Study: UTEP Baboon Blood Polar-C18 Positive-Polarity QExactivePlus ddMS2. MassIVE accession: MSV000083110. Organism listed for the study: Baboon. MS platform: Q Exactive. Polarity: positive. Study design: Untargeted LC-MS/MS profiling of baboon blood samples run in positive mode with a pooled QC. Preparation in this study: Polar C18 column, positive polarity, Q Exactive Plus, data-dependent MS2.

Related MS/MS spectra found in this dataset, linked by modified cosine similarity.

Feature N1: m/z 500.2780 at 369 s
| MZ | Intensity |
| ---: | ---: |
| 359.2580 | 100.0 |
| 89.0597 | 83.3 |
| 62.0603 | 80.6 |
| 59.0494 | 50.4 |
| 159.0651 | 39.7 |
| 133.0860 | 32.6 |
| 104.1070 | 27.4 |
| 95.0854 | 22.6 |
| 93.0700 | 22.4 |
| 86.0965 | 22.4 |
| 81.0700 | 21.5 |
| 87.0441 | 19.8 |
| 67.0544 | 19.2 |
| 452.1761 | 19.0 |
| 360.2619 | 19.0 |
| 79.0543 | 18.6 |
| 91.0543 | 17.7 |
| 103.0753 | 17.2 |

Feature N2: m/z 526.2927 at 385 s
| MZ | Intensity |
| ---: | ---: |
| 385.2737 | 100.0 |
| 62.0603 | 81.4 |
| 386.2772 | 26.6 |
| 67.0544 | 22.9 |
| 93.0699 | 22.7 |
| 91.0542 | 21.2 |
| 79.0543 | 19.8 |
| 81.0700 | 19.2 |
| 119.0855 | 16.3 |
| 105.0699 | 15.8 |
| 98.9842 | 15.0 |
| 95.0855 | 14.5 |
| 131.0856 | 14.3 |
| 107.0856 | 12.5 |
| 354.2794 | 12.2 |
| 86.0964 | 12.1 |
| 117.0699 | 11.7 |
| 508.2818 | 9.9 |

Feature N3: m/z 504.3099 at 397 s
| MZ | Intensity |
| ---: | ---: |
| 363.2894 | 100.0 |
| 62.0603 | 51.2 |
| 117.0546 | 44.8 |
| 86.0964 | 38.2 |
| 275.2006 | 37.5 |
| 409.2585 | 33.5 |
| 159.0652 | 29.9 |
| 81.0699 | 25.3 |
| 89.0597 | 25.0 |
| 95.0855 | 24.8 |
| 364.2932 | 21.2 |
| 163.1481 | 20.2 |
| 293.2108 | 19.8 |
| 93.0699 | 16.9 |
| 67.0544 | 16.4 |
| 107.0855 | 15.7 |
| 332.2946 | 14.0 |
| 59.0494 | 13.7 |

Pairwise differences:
N2 vs N1: delta m/z 26.0146, +C2H2
N3 vs N1: delta m/z 4.0319, +H4

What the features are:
N2: Fragments are those of a lysophosphatidylethanolamine. Mass fits LPE 22:6, C27H44NO7P, as [M+H]+.
N1: Ion formula C25H43NO7P+; adduct and structure open. Likely class: Glycerophospholipids.
N3: Level 4: C25H47NO7P+.
